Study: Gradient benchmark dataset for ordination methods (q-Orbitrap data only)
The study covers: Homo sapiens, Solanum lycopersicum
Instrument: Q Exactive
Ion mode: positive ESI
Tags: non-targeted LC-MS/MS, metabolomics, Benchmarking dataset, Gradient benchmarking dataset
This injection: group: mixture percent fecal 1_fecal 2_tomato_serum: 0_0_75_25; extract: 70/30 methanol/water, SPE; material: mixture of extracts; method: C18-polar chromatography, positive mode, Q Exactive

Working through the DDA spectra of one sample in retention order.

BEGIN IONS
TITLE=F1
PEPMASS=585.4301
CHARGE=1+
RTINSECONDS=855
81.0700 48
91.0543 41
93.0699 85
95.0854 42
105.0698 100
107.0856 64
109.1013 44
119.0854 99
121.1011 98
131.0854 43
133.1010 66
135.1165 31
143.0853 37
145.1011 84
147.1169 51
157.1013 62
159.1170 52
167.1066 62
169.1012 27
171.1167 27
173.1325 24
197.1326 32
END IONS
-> [M+H]+ of C40H56O3. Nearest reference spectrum Antheraxanthin, CC(C=CC=C(C)C=CC1=C(C)CC(O)CC1(C)C)=CC=CC=C(C)C=CC=C(C)C=CC12OC1(C)CC(O)CC2(C)C; the fit is partial, so an isomer is as likely. (Lipids and lipid-like molecules / Prenol lipids).
Assigned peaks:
- m/z 93.0699 C7H9+
- m/z 95.0854 C7H11+
- m/z 105.0698 C8H9+
- m/z 107.0856 C8H11+
- m/z 109.1013 C8H13+
- m/z 119.0854 C9H11+
- m/z 131.0854 C10H11+
- m/z 133.1010 C10H13+
- m/z 135.1165 C10H15+
- m/z 143.0853 C11H11+
- m/z 145.1011 C11H13+
- m/z 147.1169 C11H15+
- m/z 157.1013 C12H13+
- m/z 159.1170 C12H15+
- m/z 169.1012 C13H13+
- m/z 171.1167 C13H15+
- m/z 173.1325 C13H17+
- m/z 197.1326 C15H17+

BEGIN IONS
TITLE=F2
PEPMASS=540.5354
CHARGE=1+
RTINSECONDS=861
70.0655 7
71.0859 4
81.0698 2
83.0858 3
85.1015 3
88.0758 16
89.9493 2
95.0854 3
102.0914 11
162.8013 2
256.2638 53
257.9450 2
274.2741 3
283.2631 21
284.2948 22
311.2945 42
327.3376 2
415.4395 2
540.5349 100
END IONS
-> Ion formula C34H70NO3+; adduct and structure open. Estimated probability 0.99.
Assigned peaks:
- m/z 70.0655 C4H8N+
- m/z 71.0859 C5H11+
- m/z 83.0858 C6H11+
- m/z 85.1015 C6H13+
- m/z 88.0758 C4H10NO+
- m/z 95.0854 C7H11+
- m/z 102.0914 C5H12NO+
- m/z 256.2638 C16H34NO+
- m/z 274.2741 C16H36NO2+
- m/z 283.2631 C18H35O2+
- m/z 284.2948 C18H38NO+
- m/z 311.2945 C20H39O2+
- m/z 540.5349 precursor

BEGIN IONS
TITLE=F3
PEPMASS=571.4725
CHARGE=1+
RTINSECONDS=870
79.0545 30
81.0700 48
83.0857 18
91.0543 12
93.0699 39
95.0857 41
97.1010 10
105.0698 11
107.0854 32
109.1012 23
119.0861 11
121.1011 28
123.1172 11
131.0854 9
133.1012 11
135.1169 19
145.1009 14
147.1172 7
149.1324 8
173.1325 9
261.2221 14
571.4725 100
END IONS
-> Ion formula C37H63O4+; adduct and structure open. Likely class: Glycerolipids. Estimated probability 0.93.
Assigned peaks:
- m/z 79.0545 C6H7+
- m/z 81.0700 C6H9+
- m/z 83.0857 C6H11+
- m/z 91.0543 C7H7+
- m/z 93.0699 C7H9+
- m/z 95.0857 C7H11+
- m/z 97.1010 C7H13+
- m/z 105.0698 C8H9+
- m/z 107.0854 C8H11+
- m/z 109.1012 C8H13+
- m/z 119.0861 C9H11+
- m/z 123.1172 C9H15+
- m/z 131.0854 C10H11+
- m/z 133.1012 C10H13+
- m/z 135.1169 C10H15+
- m/z 145.1009 C11H13+
- m/z 147.1172 C11H15+
- m/z 149.1324 C11H17+
- m/z 173.1325 C13H17+
- m/z 261.2221 C18H29O+
- m/z 571.4725 precursor

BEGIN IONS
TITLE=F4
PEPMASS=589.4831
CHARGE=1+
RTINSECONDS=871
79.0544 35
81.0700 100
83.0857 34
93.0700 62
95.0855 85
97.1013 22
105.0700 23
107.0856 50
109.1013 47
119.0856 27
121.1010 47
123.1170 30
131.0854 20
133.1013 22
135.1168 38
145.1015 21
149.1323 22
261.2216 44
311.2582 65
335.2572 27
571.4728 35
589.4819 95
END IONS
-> C37H65O5+; most likely C37H64O5 as [M+H]+. No structure assigned. Likely class: Glycerolipids. Estimated probability 0.95.
Assigned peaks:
- m/z 79.0544 C6H7+
- m/z 81.0700 C6H9+
- m/z 83.0857 C6H11+
- m/z 93.0700 C7H9+
- m/z 95.0855 C7H11+
- m/z 97.1013 C7H13+
- m/z 105.0700 C8H9+
- m/z 107.0856 C8H11+
- m/z 109.1013 C8H13+
- m/z 119.0856 C9H11+
- m/z 123.1170 C9H15+
- m/z 131.0854 C10H11+
- m/z 133.1013 C10H13+
- m/z 135.1168 C10H15+
- m/z 145.1015 C11H13+
- m/z 149.1323 C11H17+
- m/z 261.2216 C18H29O+
- m/z 311.2582 C19H35O3+
- m/z 335.2572 C21H35O3+
- m/z 571.4728 C37H63O4+ (H2O lost)
- m/z 589.4819 precursor

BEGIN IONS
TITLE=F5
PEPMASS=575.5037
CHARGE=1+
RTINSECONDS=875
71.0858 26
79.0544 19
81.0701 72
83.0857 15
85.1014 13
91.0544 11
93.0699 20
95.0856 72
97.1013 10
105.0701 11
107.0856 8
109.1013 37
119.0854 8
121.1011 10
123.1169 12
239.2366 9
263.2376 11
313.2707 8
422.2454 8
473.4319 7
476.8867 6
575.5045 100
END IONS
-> Ion formula C37H67O4+; adduct and structure open. Likely class: Glycerolipids. Estimated probability 1.00.
Assigned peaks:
- m/z 71.0858 C5H11+
- m/z 79.0544 C6H7+
- m/z 81.0701 C6H9+
- m/z 83.0857 C6H11+
- m/z 85.1014 C6H13+
- m/z 91.0544 C7H7+
- m/z 93.0699 C7H9+
- m/z 95.0856 C7H11+
- m/z 97.1013 C7H13+
- m/z 105.0701 C8H9+
- m/z 107.0856 C8H11+
- m/z 109.1013 C8H13+
- m/z 119.0854 C9H11+
- m/z 123.1169 C9H15+
- m/z 239.2366 C16H31O+
- m/z 263.2376 C18H31O+
- m/z 575.5045 precursor

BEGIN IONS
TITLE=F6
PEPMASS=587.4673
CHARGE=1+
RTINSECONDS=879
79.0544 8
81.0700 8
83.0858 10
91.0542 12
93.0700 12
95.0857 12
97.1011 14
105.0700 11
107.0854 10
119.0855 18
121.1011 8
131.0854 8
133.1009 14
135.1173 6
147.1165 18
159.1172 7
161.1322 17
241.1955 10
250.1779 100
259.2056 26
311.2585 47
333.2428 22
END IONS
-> Ion formula C37H63O5+; adduct and structure open. Likely class: Glycerolipids. Estimated probability 1.00.
Assigned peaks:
- m/z 79.0544 C6H7+
- m/z 81.0700 C6H9+
- m/z 83.0858 C6H11+
- m/z 91.0542 C7H7+
- m/z 93.0700 C7H9+
- m/z 95.0857 C7H11+
- m/z 97.1011 C7H13+
- m/z 105.0700 C8H9+
- m/z 107.0854 C8H11+
- m/z 119.0855 C9H11+
- m/z 131.0854 C10H11+
- m/z 133.1009 C10H13+
- m/z 135.1173 C10H15+
- m/z 147.1165 C11H15+
- m/z 159.1172 C12H15+
- m/z 161.1322 C12H17+
- m/z 241.1955 C18H25+
- m/z 259.2056 C18H27O+
- m/z 311.2585 C19H35O3+
- m/z 333.2428 C21H33O3+

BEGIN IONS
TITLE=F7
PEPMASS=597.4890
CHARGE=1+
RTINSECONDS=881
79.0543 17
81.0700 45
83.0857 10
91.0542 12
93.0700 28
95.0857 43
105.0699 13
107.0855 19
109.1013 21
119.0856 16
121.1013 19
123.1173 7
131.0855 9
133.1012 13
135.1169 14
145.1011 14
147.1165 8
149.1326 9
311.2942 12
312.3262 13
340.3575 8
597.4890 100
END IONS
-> Ion formula C39H65O4+; adduct and structure open. Likely class: Glycerolipids. Estimated probability 1.00.
Assigned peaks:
- m/z 79.0543 C6H7+
- m/z 81.0700 C6H9+
- m/z 83.0857 C6H11+
- m/z 91.0542 C7H7+
- m/z 93.0700 C7H9+
- m/z 95.0857 C7H11+
- m/z 105.0699 C8H9+
- m/z 107.0855 C8H11+
- m/z 109.1013 C8H13+
- m/z 119.0856 C9H11+
- m/z 123.1173 C9H15+
- m/z 131.0855 C10H11+
- m/z 133.1012 C10H13+
- m/z 135.1169 C10H15+
- m/z 145.1011 C11H13+
- m/z 147.1165 C11H15+
- m/z 149.1326 C11H17+
- m/z 311.2942 C20H39O2+
- m/z 597.4890 precursor

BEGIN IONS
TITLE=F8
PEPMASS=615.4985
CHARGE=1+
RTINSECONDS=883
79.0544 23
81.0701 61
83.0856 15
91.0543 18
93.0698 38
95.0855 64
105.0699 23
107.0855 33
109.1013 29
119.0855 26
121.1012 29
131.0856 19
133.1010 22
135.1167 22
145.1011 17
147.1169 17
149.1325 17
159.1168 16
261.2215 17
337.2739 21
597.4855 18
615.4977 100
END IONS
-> Ion formula C39H67O5+; adduct and structure open. Likely class: Glycerolipids. Estimated probability 0.99.
Assigned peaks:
- m/z 79.0544 C6H7+
- m/z 81.0701 C6H9+
- m/z 83.0856 C6H11+
- m/z 91.0543 C7H7+
- m/z 93.0698 C7H9+
- m/z 95.0855 C7H11+
- m/z 105.0699 C8H9+
- m/z 107.0855 C8H11+
- m/z 109.1013 C8H13+
- m/z 119.0855 C9H11+
- m/z 131.0856 C10H11+
- m/z 133.1010 C10H13+
- m/z 135.1167 C10H15+
- m/z 145.1011 C11H13+
- m/z 147.1169 C11H15+
- m/z 149.1325 C11H17+
- m/z 159.1168 C12H15+
- m/z 261.2215 C18H29O+
- m/z 337.2739 C21H37O3+
- m/z 615.4977 precursor

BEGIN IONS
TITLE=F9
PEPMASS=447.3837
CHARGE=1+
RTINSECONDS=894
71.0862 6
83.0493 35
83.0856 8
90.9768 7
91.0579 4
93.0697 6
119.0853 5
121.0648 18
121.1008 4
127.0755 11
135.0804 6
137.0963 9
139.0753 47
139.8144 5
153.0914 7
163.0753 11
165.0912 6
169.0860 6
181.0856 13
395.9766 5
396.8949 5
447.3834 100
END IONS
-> C29H51O3+; most likely C29H50O3 as [M+H]+. No structure assigned. Estimated probability 0.95.
Chance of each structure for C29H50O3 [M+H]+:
- CC1=C(C)C(=O)C2(CCC(C)CCCC(C)CCCC(C)CCCC(C)C)OC2(C)C1=O: 0.18
- CC1=C(C)C2=C(CCC(C)(CCCC(C)CCCC(C)CCCC(C)C)O2)C(C)(O)C1=O: 0.12
- CC1=C(C)C(C)(O)C(=O)C2=C1OC(C)(CCCC(C)CCCC(C)CCCC(C)C)CC2: 0.07
- something else: 0.63
Assigned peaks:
- m/z 71.0862 C5H11+
- m/z 83.0493 C5H7O+
- m/z 83.0856 C6H11+
- m/z 93.0697 C7H9+
- m/z 119.0853 C9H11+
- m/z 121.0648 C8H9O+
- m/z 127.0755 C7H11O2+
- m/z 135.0804 C9H11O+
- m/z 137.0963 C9H13O+
- m/z 139.0753 C8H11O2+
- m/z 153.0914 C9H13O2+
- m/z 163.0753 C10H11O2+
- m/z 165.0912 C10H13O2+
- m/z 169.0860 C9H13O3+
- m/z 181.0856 C10H13O3+
- m/z 447.3834 precursor

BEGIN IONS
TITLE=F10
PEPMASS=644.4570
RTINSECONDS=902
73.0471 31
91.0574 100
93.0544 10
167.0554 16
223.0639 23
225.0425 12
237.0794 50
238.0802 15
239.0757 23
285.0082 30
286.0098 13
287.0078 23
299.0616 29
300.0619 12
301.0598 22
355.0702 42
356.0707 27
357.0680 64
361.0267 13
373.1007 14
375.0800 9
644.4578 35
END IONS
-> Unknown.

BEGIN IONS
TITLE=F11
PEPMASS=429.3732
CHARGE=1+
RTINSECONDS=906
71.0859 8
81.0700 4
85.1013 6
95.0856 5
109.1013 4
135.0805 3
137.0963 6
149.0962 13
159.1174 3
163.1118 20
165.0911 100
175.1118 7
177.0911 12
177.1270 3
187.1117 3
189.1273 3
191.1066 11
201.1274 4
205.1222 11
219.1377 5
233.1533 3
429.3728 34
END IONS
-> Ion formula C29H49O2+; adduct and structure open. Likely class: Prenol lipids. Estimated probability 0.96.
Assigned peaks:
- m/z 71.0859 C5H11+
- m/z 81.0700 C6H9+
- m/z 85.1013 C6H13+
- m/z 95.0856 C7H11+
- m/z 137.0963 C9H13O+
- m/z 149.0962 C10H13O+
- m/z 163.1118 C11H15O+
- m/z 165.0911 C10H13O2+
- m/z 175.1118 C12H15O+
- m/z 177.0911 C11H13O2+
- m/z 191.1066 C12H15O2+
- m/z 205.1222 C13H17O2+
- m/z 219.1377 C14H19O2+
- m/z 429.3728 precursor

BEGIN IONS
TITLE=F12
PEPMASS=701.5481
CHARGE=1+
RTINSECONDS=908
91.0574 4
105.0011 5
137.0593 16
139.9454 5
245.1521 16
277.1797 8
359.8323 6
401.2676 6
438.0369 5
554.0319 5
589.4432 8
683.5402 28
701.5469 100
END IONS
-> Unassigned.

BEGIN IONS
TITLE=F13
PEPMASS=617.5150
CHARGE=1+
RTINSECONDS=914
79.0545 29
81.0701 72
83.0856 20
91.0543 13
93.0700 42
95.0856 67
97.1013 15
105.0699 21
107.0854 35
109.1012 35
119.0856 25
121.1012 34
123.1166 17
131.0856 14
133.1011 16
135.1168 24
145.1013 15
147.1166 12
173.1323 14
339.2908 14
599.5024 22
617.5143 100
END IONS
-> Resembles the [M+H]+ spectrum of DG 36:6 (m/z 613.4827); the precursor differs by +H4. 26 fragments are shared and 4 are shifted. Likely C39H68O5, observed as [M+H]+. Reads as four more hydrogens. The scaffold is a hypothesis.
Assigned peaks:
- m/z 79.0545 C6H7+
- m/z 81.0701 C6H9+
- m/z 83.0856 C6H11+
- m/z 91.0543 C7H7+
- m/z 93.0700 C7H9+
- m/z 95.0856 C7H11+
- m/z 97.1013 C7H13+
- m/z 105.0699 C8H9+
- m/z 107.0854 C8H11+
- m/z 109.1012 C8H13+
- m/z 119.0856 C9H11+
- m/z 123.1166 C9H15+
- m/z 131.0856 C10H11+
- m/z 133.1011 C10H13+
- m/z 135.1168 C10H15+
- m/z 145.1013 C11H13+
- m/z 147.1166 C11H15+
- m/z 173.1323 C13H17+
- m/z 617.5143 precursor

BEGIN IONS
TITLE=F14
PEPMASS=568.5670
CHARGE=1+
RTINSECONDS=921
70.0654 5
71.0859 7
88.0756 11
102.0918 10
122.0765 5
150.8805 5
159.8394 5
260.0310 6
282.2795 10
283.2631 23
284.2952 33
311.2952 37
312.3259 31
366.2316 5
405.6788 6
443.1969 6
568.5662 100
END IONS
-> Ion formula C36H74NO3+; adduct and structure open. Likely class: Fatty Acyls. Estimated probability 0.99.
Assigned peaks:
- m/z 71.0859 C5H11+
- m/z 282.2795 C18H36NO+
- m/z 283.2631 C18H35O2+
- m/z 284.2952 C18H38NO+
- m/z 311.2952 C20H39O2+
- m/z 312.3259 C20H42NO+
- m/z 568.5662 precursor

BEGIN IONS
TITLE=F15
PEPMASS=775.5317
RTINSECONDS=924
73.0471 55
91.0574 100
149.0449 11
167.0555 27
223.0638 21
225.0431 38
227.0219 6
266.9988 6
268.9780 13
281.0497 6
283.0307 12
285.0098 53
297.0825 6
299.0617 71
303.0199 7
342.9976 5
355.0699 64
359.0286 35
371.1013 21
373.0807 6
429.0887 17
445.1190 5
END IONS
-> No annotation.

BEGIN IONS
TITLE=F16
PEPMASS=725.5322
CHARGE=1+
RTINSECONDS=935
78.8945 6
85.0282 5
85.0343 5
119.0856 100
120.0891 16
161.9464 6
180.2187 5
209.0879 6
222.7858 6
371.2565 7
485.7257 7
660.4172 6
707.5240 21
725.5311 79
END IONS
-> No confident match or formula.

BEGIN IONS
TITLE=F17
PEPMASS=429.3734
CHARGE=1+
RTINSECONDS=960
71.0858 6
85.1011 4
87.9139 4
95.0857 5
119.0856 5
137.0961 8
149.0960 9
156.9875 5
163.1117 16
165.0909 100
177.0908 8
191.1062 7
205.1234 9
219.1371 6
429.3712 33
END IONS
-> Ion formula C29H49O2+; adduct and structure open. Likely class: Prenol lipids. Estimated probability 0.98.
Assigned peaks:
- m/z 71.0858 C5H11+
- m/z 85.1011 C6H13+
- m/z 95.0857 C7H11+
- m/z 119.0856 C9H11+
- m/z 137.0961 C9H13O+
- m/z 149.0960 C10H13O+
- m/z 163.1117 C11H15O+
- m/z 165.0909 C10H13O2+
- m/z 177.0908 C11H13O2+
- m/z 191.1062 C12H15O2+
- m/z 219.1371 C14H19O2+
- m/z 429.3712 precursor

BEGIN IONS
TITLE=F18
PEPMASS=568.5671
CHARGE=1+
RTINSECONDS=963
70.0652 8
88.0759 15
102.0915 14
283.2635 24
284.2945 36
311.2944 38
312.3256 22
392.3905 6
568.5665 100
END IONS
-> Ion formula C36H74NO3+; adduct and structure open. Likely class: Fatty Acyls. Estimated probability 0.99.
Assigned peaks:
- m/z 283.2635 C18H35O2+
- m/z 284.2945 C18H38NO+
- m/z 311.2944 C20H39O2+
- m/z 312.3256 C20H42NO+
- m/z 568.5665 precursor
